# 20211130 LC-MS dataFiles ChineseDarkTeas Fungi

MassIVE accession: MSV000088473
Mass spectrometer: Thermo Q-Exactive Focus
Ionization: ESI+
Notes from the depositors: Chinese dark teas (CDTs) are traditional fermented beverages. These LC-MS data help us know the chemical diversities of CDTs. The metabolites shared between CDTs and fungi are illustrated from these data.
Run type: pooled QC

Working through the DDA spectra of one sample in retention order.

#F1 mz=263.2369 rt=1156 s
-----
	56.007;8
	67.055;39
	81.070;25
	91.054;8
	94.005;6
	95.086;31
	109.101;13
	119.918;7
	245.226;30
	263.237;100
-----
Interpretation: The ion is C18H31O+. Estimated probability 1.00.
Assigned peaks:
- 67.055 C5H7+ (loss of C13H24O)
- 81.070 C6H9+ (loss of C12H22O)
- 91.054 C7H7+ (loss of C11H24O)
- 95.086 C7H11+ (loss of C11H20O)
- 109.101 C8H13+ (loss of C10H18O)
- 245.226 C18H29+ (loss of H2O)
- 263.237 C18H31O+ precursor

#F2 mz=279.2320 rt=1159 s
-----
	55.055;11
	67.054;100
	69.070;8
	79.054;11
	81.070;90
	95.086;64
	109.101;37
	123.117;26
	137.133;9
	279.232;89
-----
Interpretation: The ion is C18H31O2+. Likely class: Fatty Acyls. Estimated probability 1.00.
Assigned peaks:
- 55.055 C4H7+
- 67.054 C5H7+
- 69.070 C5H9+
- 79.054 C6H7+
- 81.070 C6H9+ (loss of C12H22O2)
- 95.086 C7H11+ (loss of C11H20O2)
- 109.101 C8H13+ (loss of C10H18O2)
- 123.117 C9H15+ (loss of C9H16O2)
- 137.133 C10H17+ (loss of C8H14O2)
- 279.232 C18H31O2+ precursor

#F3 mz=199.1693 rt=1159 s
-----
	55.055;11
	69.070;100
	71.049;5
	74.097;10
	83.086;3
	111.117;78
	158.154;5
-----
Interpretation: The ion is C12H23O2+. Estimated probability 1.00.
Assigned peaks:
- 55.055 C4H7+ (loss of C8H16O2)
- 69.070 C5H9+ (loss of C7H14O2)
- 71.049 C4H7O+ (loss of C8H16O)
- 111.117 C8H15+ (loss of C4H8O2)

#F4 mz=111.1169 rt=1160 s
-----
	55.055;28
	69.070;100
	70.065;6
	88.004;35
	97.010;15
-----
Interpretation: The ion is C8H15+. Estimated probability 0.99.
Assigned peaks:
- 55.055 C4H7+ (loss of C4H8)
- 69.070 C5H9+ (loss of C3H6)

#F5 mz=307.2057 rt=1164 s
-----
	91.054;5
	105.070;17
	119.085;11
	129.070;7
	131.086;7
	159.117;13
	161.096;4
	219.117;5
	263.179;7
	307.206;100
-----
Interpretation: The ion is C22H27O+. Estimated probability 0.96.
Assigned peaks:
- 91.054 C7H7+
- 105.070 C8H9+
- 119.085 C9H11+ (loss of C13H16O)
- 129.070 C10H9+ (loss of C12H18O)
- 131.086 C10H11+ (loss of C12H16O)
- 159.117 C12H15+ (loss of C10H12O)
- 161.096 C11H13O+ (loss of C11H14)
- 219.117 C17H15+ (loss of C5H12O)
- 263.179 C20H23+ (loss of C2H4O)
- 307.206 C22H27O+ precursor

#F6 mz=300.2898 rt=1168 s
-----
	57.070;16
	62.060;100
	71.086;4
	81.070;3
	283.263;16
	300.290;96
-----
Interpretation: Level 2: Palmitoylethanolamide | C18H37NO2 | [M+H]+ | CCCCCCCCCCCCCCCC(=O)NCCO Shorthand NAE 16:0. Chain isomers are possible.
Assigned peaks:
- 57.070 C4H9+
- 62.060 C2H8NO+
- 71.086 C5H11+
- 81.070 C6H9+
- 283.263 C18H35O2+ (loss of NH3)
- 300.290 C18H38NO2+ precursor

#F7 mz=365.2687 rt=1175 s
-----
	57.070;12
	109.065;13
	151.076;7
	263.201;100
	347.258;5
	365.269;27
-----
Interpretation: The ion is C22H37O4+. Estimated probability 0.95.
Assigned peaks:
- 57.070 C4H9+
- 109.065 C7H9O+
- 151.076 C9H11O2+
- 263.201 C17H27O2+ (loss of C5H10O2)
- 347.258 C22H35O3+ (loss of H2O)
- 365.269 C22H37O4+ precursor

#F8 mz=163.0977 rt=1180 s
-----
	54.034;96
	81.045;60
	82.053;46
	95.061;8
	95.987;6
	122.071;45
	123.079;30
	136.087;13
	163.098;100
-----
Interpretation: The ion is C8H11N4+. Estimated probability 1.00.
Assigned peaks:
- 54.034 C3H4N+ (loss of C5H7N3)
- 81.045 C4H5N2+ (loss of C4H6N2)
- 95.061 C5H7N2+ (loss of C3H4N2)
- 122.071 C6H8N3+ (loss of C2H3N)
- 123.079 C6H9N3+•
- 136.087 C7H10N3+ (loss of HCN)
- 163.098 C8H11N4+ precursor

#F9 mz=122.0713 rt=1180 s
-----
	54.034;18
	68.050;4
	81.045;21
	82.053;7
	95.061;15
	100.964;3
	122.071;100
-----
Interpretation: The ion is C6H8N3+. Estimated probability 1.00.
Assigned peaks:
- 54.034 C3H4N+ (loss of C3H4N2)
- 68.050 C4H6N+ (loss of C2H2N2)
- 81.045 C4H5N2+ (loss of C2H3N)
- 95.061 C5H7N2+ (loss of HCN)
- 122.071 C6H8N3+ precursor

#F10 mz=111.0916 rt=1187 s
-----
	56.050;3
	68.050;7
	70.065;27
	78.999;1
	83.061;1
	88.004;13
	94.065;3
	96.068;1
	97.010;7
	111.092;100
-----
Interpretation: The ion is C6H11N2+. Estimated probability 1.00.
Assigned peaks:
- 56.050 C3H6N+ (loss of C3H5N)
- 68.050 C4H6N+ (loss of C2H5N)
- 70.065 C4H8N+ (loss of C2H3N)
- 83.061 C4H7N2+ (loss of C2H4)
- 94.065 C6H8N+ (loss of NH3)
- 111.092 C6H11N2+ precursor

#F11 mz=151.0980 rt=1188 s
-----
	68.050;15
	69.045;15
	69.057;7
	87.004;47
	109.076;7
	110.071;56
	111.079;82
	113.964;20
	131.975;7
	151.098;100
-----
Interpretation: The ion is C7H11N4+. Estimated probability 0.99.
Assigned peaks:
- 68.050 C4H6N+ (loss of C3H5N3)
- 69.045 C3H5N2+ (loss of C4H6N2)
- 109.076 C6H9N2+ (loss of CH2N2)
- 110.071 C5H8N3+ (loss of C2H3N)
- 151.098 C7H11N4+ precursor

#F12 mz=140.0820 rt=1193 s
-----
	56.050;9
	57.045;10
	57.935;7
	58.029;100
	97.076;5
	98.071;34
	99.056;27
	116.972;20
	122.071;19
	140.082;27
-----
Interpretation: The ion is C6H10N3O+. Estimated probability 1.00.
Assigned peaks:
- 56.050 C3H6N+ (loss of C3H4N2O)
- 57.045 C2H5N2+ (loss of C4H5NO)
- 58.029 C2H4NO+ (loss of C4H6N2)
- 97.076 C5H9N2+ (loss of HNCO)
- 98.071 C4H8N3+ (loss of C2H2O)
- 99.056 C4H7N2O+ (loss of C2H3N)
- 122.071 C6H8N3+ (loss of H2O)
- 140.082 C6H10N3O+ precursor

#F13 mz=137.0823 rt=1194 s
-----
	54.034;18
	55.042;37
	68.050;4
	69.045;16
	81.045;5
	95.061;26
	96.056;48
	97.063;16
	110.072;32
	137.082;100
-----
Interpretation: The ion is C6H9N4+. Estimated probability 1.00.
Assigned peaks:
- 54.034 C3H4N+ (loss of C3H5N3)
- 68.050 C4H6N+ (loss of C2H3N3)
- 69.045 C3H5N2+ (loss of C3H4N2)
- 81.045 C4H5N2+ (loss of C2H4N2)
- 95.061 C5H7N2+ (loss of CH2N2)
- 96.056 C4H6N3+ (loss of C2H3N)
- 110.072 C5H8N3+ (loss of HCN)
- 137.082 C6H9N4+ precursor

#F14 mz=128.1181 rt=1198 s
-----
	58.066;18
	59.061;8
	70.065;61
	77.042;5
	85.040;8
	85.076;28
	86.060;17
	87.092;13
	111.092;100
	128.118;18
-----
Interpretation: C6H14N3+; most likely C6H13N3 as [M+H]+. No structure assigned. Estimated probability 0.89.
Ranked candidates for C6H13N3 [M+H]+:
- 2-(2-methyl-4,5-dihydroimidazol-1-yl)ethanamine, CC1=NCCN1CCN (0.23)
- (2-methyl-1,4,5,6-tetrahydropyrimidin-6-yl)methanamine, CC1=NCCC(CN)N1 (0.06)
- 2,6-dimethyl-1,4,5,6-tetrahydropyrimidin-4-amine, CC1=NC(N)CC(C)N1 (0.04)
- not listed (0.67)
Assigned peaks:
- 58.066 C3H8N+ (loss of C3H6N2)
- 59.061 C2H7N2+ (loss of C4H7N)
- 70.065 C4H8N+ (loss of C2H6N2)
- 85.076 C4H9N2+ (loss of C2H5N)
- 87.092 C4H11N2+ (loss of C2H3N)
- 111.092 C6H11N2+ (loss of NH3)
- 128.118 C6H14N3+ precursor

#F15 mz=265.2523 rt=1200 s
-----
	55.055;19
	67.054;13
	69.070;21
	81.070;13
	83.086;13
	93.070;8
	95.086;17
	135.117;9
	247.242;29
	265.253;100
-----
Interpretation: FA 18:1, C18H34O2, [M+H-H2O]+ (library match). Belongs to fatty acid.
Assigned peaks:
- 55.055 C4H7+
- 67.054 C5H7+ (loss of C13H26O)
- 69.070 C5H9+ (loss of C13H24O)
- 81.070 C6H9+ (loss of C12H24O)
- 83.086 C6H11+ (loss of C12H22O)
- 93.070 C7H9+ (loss of C11H24O)
- 95.086 C7H11+ (loss of C11H22O)
- 135.117 C10H15+ (loss of C8H18O)
- 247.242 C18H31+ (loss of H2O)
- 265.253 C18H33O+ precursor

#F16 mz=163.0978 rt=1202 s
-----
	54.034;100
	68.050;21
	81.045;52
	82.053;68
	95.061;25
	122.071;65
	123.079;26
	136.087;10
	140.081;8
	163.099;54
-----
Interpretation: The ion is C8H11N4+. Estimated probability 1.00.
Assigned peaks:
- 54.034 C3H4N+ (loss of C5H7N3)
- 68.050 C4H6N+ (loss of C4H5N3)
- 81.045 C4H5N2+ (loss of C4H6N2)
- 95.061 C5H7N2+ (loss of C3H4N2)
- 122.071 C6H8N3+ (loss of C2H3N)
- 123.079 C6H9N3+•
- 136.087 C7H10N3+ (loss of HCN)
- 163.099 C8H11N4+ precursor

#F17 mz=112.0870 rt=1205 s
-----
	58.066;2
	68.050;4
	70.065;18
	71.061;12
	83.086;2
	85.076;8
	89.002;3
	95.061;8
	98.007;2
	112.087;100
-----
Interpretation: The ion is C5H10N3+. Estimated probability 1.00.
Assigned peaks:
- 58.066 C3H8N+ (loss of C2H2N2)
- 68.050 C4H6N+ (loss of CH4N2)
- 70.065 C4H8N+ (loss of CH2N2)
- 71.061 C3H7N2+ (loss of C2H3N)
- 85.076 C4H9N2+ (loss of HCN)
- 95.061 C5H7N2+ (loss of NH3)
- 112.087 C5H10N3+ precursor

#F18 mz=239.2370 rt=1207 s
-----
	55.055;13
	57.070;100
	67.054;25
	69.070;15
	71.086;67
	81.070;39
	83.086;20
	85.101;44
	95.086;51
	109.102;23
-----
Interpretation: The ion is C16H31O+. Likely class: Fatty Acyls. Estimated probability 1.00.
Assigned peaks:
- 55.055 C4H7+ (loss of C12H24O)
- 57.070 C4H9+ (loss of C12H22O)
- 67.054 C5H7+ (loss of C11H24O)
- 69.070 C5H9+ (loss of C11H22O)
- 71.086 C5H11+ (loss of C11H20O)
- 81.070 C6H9+ (loss of C10H22O)
- 83.086 C6H11+ (loss of C10H20O)
- 85.101 C6H13+ (loss of C10H18O)
- 95.086 C7H11+ (loss of C9H20O)
- 109.102 C8H13+ (loss of C8H18O)

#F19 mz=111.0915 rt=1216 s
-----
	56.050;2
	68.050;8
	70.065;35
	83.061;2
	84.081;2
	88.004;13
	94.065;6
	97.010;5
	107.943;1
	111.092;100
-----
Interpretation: The ion is C6H11N2+. Estimated probability 1.00.
Assigned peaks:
- 56.050 C3H6N+ (loss of C3H5N)
- 68.050 C4H6N+ (loss of C2H5N)
- 70.065 C4H8N+ (loss of C2H3N)
- 83.061 C4H7N2+ (loss of C2H4)
- 84.081 C5H10N+ (loss of HCN)
- 94.065 C6H8N+ (loss of NH3)
- 111.092 C6H11N2+ precursor

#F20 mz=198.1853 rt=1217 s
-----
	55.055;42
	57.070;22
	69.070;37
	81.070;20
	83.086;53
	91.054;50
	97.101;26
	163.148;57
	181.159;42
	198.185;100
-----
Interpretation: The ion is C12H24NO+. Likely class: Fatty Acyls. Estimated probability 1.00.
Ranked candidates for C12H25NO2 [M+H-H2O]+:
- 3-hydroxydodecanamide, CCCCCCCCCC(O)CC(N)=O (0.07)
- CCCCCCC(O)CCCCC(N)=O (in silico) (0.03)
- not listed (0.90)
Assigned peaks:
- 55.055 C4H7+ (loss of C8H17NO)
- 57.070 C4H9+ (loss of C8H15NO)
- 69.070 C5H9+ (loss of C7H15NO)
- 81.070 C6H9+ (loss of C6H15NO)
- 83.086 C6H11+ (loss of C6H13NO)
- 91.054 C7H7+ (loss of C5H17NO)
- 97.101 C7H13+ (loss of C5H11NO)
- 163.148 C12H19+ (loss of H2O + NH3)
- 181.159 C12H21O+ (loss of NH3)
- 198.185 C12H24NO+ precursor

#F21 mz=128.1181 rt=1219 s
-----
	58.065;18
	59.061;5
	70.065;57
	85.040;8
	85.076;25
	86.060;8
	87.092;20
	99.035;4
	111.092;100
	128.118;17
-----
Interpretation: C6H14N3+; most likely C6H13N3 as [M+H]+. No structure assigned. Estimated probability 0.89.
Ranked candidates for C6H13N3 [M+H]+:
- 2-(2-methyl-4,5-dihydroimidazol-1-yl)ethanamine, CC1=NCCN1CCN (0.23)
- (2-methyl-1,4,5,6-tetrahydropyrimidin-6-yl)methanamine, CC1=NCCC(CN)N1 (0.06)
- 2,6-dimethyl-1,4,5,6-tetrahydropyrimidin-4-amine, CC1=NC(N)CC(C)N1 (0.04)
- not listed (0.67)
Assigned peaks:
- 58.065 C3H8N+ (loss of C3H6N2)
- 59.061 C2H7N2+ (loss of C4H7N)
- 70.065 C4H8N+ (loss of C2H6N2)
- 85.076 C4H9N2+ (loss of C2H5N)
- 87.092 C4H11N2+ (loss of C2H3N)
- 111.092 C6H11N2+ (loss of NH3)
- 128.118 C6H14N3+ precursor

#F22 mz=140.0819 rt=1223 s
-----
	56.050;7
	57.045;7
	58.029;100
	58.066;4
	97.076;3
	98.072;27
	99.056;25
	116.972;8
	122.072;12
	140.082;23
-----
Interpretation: The ion is C6H10N3O+. Estimated probability 1.00.
Assigned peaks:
- 56.050 C3H6N+ (loss of C3H4N2O)
- 57.045 C2H5N2+ (loss of C4H5NO)
- 58.029 C2H4NO+ (loss of C4H6N2)
- 58.066 C3H8N+ (loss of C3H2N2O)
- 98.072 C4H8N3+ (loss of C2H2O)
- 99.056 C4H7N2O+ (loss of C2H3N)
- 122.072 C6H8N3+ (loss of H2O)
- 140.082 C6H10N3O+ precursor

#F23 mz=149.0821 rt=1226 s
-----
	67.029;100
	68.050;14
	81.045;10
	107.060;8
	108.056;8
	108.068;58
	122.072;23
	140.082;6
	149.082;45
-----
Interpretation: The ion is C7H9N4+. Estimated probability 1.00.
Assigned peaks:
- 67.029 C3H3N2+ (loss of C4H6N2)
- 68.050 C4H6N+ (loss of C3H3N3)
- 81.045 C4H5N2+ (loss of C3H4N2)
- 107.060 C6H7N2+ (loss of CH2N2)
- 108.056 C5H6N3+ (loss of C2H3N)
- 108.068 C6H8N2+•
- 122.072 C6H8N3+ (loss of HCN)
- 149.082 C7H9N4+ precursor

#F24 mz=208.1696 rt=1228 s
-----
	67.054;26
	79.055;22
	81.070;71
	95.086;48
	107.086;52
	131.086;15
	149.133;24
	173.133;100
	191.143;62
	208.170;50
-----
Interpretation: The ion is C13H22NO+. Estimated probability 0.99.
Assigned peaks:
- 67.054 C5H7+ (loss of C8H15NO)
- 79.055 C6H7+ (loss of C7H15NO)
- 81.070 C6H9+ (loss of C7H13NO)
- 95.086 C7H11+ (loss of C6H11NO)
- 107.086 C8H11+ (loss of C5H11NO)
- 131.086 C10H11+ (loss of C3H11NO)
- 149.133 C11H17+ (loss of C2H5NO)
- 173.133 C13H17+ (loss of H2O + NH3)
- 191.143 C13H19O+ (loss of NH3)
- 208.170 C13H22NO+ precursor

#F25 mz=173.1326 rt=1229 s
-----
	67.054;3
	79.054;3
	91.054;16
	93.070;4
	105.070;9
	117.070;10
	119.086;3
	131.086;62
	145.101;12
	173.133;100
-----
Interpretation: The ion is C13H17+. Estimated probability 0.99.
Assigned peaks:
- 67.054 C5H7+ (loss of C8H10)
- 79.054 C6H7+ (loss of C7H10)
- 91.054 C7H7+ (loss of C6H10)
- 93.070 C7H9+ (loss of C6H8)
- 105.070 C8H9+ (loss of C5H8)
- 117.070 C9H9+ (loss of C4H8)
- 119.086 C9H11+ (loss of C4H6)
- 131.086 C10H11+ (loss of C3H6)
- 145.101 C11H13+ (loss of C2H4)
- 173.133 C13H17+ precursor

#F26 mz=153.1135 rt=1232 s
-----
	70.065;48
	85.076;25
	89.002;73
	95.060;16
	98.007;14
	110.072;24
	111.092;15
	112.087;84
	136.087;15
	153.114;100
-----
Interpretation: The ion is C7H13N4+. Estimated probability 0.97.
Assigned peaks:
- 70.065 C4H8N+ (loss of C3H5N3)
- 85.076 C4H9N2+ (loss of C3H4N2)
- 95.060 C5H7N2+ (loss of C2H6N2)
- 110.072 C5H8N3+ (loss of C2H5N)
- 111.092 C6H11N2+ (loss of CH2N2)
- 112.087 C5H10N3+ (loss of C2H3N)
- 136.087 C7H10N3+ (loss of NH3)
- 153.114 C7H13N4+ precursor

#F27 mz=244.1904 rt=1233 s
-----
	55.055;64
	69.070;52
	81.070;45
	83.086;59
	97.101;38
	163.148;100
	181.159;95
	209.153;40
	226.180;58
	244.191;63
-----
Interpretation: The ion is C13H26NO3+. Estimated probability 1.00.
Ranked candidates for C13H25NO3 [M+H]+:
- 13-amino-13-oxotridecanoic acid, NC(=O)CCCCCCCCCCCC(=O)O (in silico) (0.11)
- not listed (0.89)
Assigned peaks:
- 55.055 C4H7+ (loss of C9H19NO3)
- 69.070 C5H9+ (loss of C8H17NO3)
- 81.070 C6H9+ (loss of C7H17NO3)
- 83.086 C6H11+ (loss of C7H15NO3)
- 97.101 C7H13+ (loss of C6H13NO3)
- 163.148 C12H19+ (loss of CH7NO3)
- 181.159 C12H21O+ (loss of CH5NO2)
- 209.153 C13H21O2+ (loss of H2O + NH3)
- 226.180 C13H24NO2+ (loss of H2O)
- 244.191 C13H26NO3+ precursor

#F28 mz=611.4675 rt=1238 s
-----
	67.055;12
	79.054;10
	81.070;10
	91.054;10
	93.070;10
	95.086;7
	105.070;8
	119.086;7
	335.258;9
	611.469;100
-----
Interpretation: The ion is C39H63O5+. Estimated probability 0.99.
Assigned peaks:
- 67.055 C5H7+
- 79.054 C6H7+
- 81.070 C6H9+
- 91.054 C7H7+
- 93.070 C7H9+
- 95.086 C7H11+
- 105.070 C8H9+
- 119.086 C9H11+
- 611.469 C39H63O5+ precursor

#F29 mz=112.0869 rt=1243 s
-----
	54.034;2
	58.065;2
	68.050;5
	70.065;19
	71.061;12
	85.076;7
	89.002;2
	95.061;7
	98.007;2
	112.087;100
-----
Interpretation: The ion is C5H10N3+. Estimated probability 1.00.
Assigned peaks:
- 54.034 C3H4N+ (loss of C2H6N2)
- 58.065 C3H8N+ (loss of C2H2N2)
- 68.050 C4H6N+ (loss of CH4N2)
- 70.065 C4H8N+ (loss of CH2N2)
- 71.061 C3H7N2+ (loss of C2H3N)
- 85.076 C4H9N2+ (loss of HCN)
- 95.061 C5H7N2+ (loss of NH3)
- 112.087 C5H10N3+ precursor

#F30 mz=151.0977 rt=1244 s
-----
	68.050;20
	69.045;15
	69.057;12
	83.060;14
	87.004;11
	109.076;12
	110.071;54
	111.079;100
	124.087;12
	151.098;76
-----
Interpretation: The ion is C7H11N4+. Estimated probability 0.99.
Assigned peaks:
- 68.050 C4H6N+ (loss of C3H5N3)
- 69.045 C3H5N2+ (loss of C4H6N2)
- 83.060 C4H7N2+ (loss of C3H4N2)
- 109.076 C6H9N2+ (loss of CH2N2)
- 110.071 C5H8N3+ (loss of C2H3N)
- 124.087 C6H10N3+ (loss of HCN)
- 151.098 C7H11N4+ precursor

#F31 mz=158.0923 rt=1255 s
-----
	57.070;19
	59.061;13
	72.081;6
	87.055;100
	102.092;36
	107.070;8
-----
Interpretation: The ion is C6H12N3O2+. Estimated probability 0.99.
Assigned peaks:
- 57.070 C4H9+ (loss of C2H3N3O2)
- 59.061 C2H7N2+ (loss of C4H5NO2)
- 72.081 C4H10N+ (loss of C2H2N2O2)
- 87.055 C3H7N2O+ (loss of C3H5NO)
- 102.092 C5H12NO+ (loss of CN2O)

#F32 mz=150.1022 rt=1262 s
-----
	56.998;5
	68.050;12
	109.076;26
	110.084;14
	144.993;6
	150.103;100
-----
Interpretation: The ion is C8H12N3+. Estimated probability 0.95.
Assigned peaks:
- 68.050 C4H6N+ (loss of C4H6N2)
- 109.076 C6H9N2+ (loss of C2H3N)
- 150.103 C8H12N3+ precursor

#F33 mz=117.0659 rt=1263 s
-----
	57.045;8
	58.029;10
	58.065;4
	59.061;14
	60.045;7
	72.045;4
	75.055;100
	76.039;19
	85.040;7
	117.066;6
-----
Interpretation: C4H9N2O2+; most likely C4H8N2O2 as [M+H]+. No structure assigned. Estimated probability 0.95.
Ranked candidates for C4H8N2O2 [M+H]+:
- N-[(Z)-methoxyiminomethyl]acetamide, CON=CNC(C)=O (0.08)
- CC(=O)NNC(C)=O (0.07)
- methyl N'-acetylcarbamimidate, COC(N)=NC(C)=O (0.05)
- not listed (0.80)
Assigned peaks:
- 57.045 C2H5N2+ (loss of C2H4O2)
- 58.029 C2H4NO+ (loss of C2H5NO)
- 59.061 C2H7N2+ (loss of C2H2O2)
- 60.045 C2H6NO+ (loss of C2H3NO)
- 72.045 C3H6NO+ (loss of CH3NO)
- 75.055 C2H7N2O+ (loss of C2H2O)
- 76.039 C2H6NO2+ (loss of C2H3N)
- 85.040 C3H5N2O+ (loss of CH4O)
- 117.066 C4H9N2O2+ precursor

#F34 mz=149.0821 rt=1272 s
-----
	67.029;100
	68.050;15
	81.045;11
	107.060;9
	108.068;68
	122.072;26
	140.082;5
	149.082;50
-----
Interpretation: The ion is C7H9N4+. Estimated probability 1.00.
Assigned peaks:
- 67.029 C3H3N2+ (loss of C4H6N2)
- 68.050 C4H6N+ (loss of C3H3N3)
- 81.045 C4H5N2+ (loss of C3H4N2)
- 107.060 C6H7N2+ (loss of CH2N2)
- 108.068 C6H8N2+•
- 122.072 C6H8N3+ (loss of HCN)
- 149.082 C7H9N4+ precursor

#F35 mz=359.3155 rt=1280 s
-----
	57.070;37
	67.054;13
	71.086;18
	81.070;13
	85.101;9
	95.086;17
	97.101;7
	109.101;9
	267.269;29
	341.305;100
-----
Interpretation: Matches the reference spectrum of MG 18:0: C21H42O4, ion [M+H]+.
Assigned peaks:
- 57.070 C4H9+
- 67.054 C5H7+
- 71.086 C5H11+
- 81.070 C6H9+
- 85.101 C6H13+
- 95.086 C7H11+
- 97.101 C7H13+
- 109.101 C8H13+
- 267.269 C18H35O+ (loss of C3H8O3)
- 341.305 C21H41O3+ (loss of H2O)

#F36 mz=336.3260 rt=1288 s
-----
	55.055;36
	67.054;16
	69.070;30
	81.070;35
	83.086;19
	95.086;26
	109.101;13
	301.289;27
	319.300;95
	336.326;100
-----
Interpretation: The ion is C22H42NO+. Estimated probability 0.99.
Assigned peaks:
- 55.055 C4H7+
- 67.054 C5H7+
- 69.070 C5H9+
- 81.070 C6H9+
- 83.086 C6H11+
- 95.086 C7H11+
- 109.101 C8H13+
- 301.289 C22H37+ (loss of H2O + NH3)
- 319.300 C22H39O+ (loss of NH3)
- 336.326 C22H42NO+ precursor

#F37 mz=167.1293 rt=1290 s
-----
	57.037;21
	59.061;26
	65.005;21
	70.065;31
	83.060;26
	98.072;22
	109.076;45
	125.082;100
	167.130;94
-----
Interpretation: The ion is C8H15N4+. Estimated probability 0.99.
Ranked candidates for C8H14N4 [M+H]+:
- 4,6-dimethyl-N-propan-2-yl-1,3,5-triazin-2-amine, Cc1nc(C)nc(NC(C)C)n1 (0.24)
- 4,6-dimethyl-N-propyl-1,3,5-triazin-2-amine, CCCNc1nc(C)nc(C)n1 (0.08)
- not listed (0.68)
Assigned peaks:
- 59.061 C2H7N2+ (loss of C6H8N2)
- 70.065 C4H8N+ (loss of C4H7N3)
- 83.060 C4H7N2+ (loss of C4H8N2)
- 98.072 C4H8N3+ (loss of C4H7N)
- 109.076 C6H9N2+ (loss of C2H6N2)
- 125.082 C5H9N4+ (loss of C3H6)
- 167.130 C8H15N4+ precursor

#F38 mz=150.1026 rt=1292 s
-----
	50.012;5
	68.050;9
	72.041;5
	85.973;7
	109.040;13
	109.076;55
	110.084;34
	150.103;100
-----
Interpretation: The ion is C8H12N3+. Estimated probability 1.00.
Assigned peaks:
- 68.050 C4H6N+ (loss of C4H6N2)
- 109.076 C6H9N2+ (loss of C2H3N)
- 150.103 C8H12N3+ precursor
